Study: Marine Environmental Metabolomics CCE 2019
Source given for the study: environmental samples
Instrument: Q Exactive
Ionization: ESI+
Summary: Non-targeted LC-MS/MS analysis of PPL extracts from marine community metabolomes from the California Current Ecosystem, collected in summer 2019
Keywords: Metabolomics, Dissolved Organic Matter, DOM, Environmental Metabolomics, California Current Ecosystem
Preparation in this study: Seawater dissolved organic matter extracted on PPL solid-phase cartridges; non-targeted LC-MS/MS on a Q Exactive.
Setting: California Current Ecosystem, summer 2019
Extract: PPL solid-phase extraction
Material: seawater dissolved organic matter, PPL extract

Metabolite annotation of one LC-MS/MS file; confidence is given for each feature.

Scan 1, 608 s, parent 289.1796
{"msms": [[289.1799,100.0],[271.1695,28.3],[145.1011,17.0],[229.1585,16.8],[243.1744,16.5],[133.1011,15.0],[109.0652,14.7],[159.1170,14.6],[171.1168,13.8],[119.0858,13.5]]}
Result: The ion is C18H25O3+.
Annotated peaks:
m/z 109.0652 C7H9O+
m/z 119.0858 C9H11+
m/z 159.1170 C12H15+
m/z 171.1168 C13H15+
m/z 229.1585 C16H21O+ loss of C2H4O2
m/z 243.1744 C17H23O+ loss of CH2O2
m/z 271.1695 C18H23O2+ loss of H2O
m/z 289.1799 precursor

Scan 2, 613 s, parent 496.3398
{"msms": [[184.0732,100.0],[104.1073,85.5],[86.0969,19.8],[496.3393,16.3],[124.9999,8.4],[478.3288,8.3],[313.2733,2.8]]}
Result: LPC 16:0, C24H50NO7P, [M+H]+; lysophosphatidylcholine by its class-specific fragments.
Annotated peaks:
m/z 86.0969 C5H12N+
m/z 104.1073 C5H14NO+
m/z 124.9999 C2H6O4P+
m/z 184.0732 C5H15NO4P+
m/z 496.3393 precursor

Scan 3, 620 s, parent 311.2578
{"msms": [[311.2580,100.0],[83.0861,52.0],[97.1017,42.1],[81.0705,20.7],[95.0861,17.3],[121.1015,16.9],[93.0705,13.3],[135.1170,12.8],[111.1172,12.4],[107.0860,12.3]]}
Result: The ion is C19H35O3+. Class: Glycerolipids.
Annotated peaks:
m/z 81.0705 C6H9+
m/z 83.0861 C6H11+
m/z 93.0705 C7H9+
m/z 95.0861 C7H11+
m/z 97.1017 C7H13+
m/z 107.0860 C8H11+
m/z 111.1172 C8H15+
m/z 135.1170 C10H15+
m/z 311.2580 precursor

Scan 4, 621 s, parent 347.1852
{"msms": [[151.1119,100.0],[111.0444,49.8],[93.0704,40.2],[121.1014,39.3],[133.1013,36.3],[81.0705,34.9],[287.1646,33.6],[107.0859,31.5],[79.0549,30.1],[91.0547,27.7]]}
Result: The ion is C20H27O5+.
Annotated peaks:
m/z 79.0549 C6H7+
m/z 81.0705 C6H9+
m/z 91.0547 C7H7+
m/z 93.0704 C7H9+
m/z 107.0859 C8H11+
m/z 111.0444 C6H7O2+
m/z 151.1119 C10H15O+
m/z 287.1646 C18H23O3+ loss of C2H4O2

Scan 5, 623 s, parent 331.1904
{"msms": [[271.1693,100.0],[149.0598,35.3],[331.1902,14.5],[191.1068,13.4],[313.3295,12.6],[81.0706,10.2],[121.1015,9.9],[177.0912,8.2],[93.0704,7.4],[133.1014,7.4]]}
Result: The ion is C20H27O4+.
Annotated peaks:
m/z 81.0706 C6H9+
m/z 93.0704 C7H9+
m/z 149.0598 C9H9O2+
m/z 177.0912 C11H13O2+
m/z 191.1068 C12H15O2+
m/z 271.1693 C18H23O2+ loss of C2H4O2
m/z 331.1902 precursor
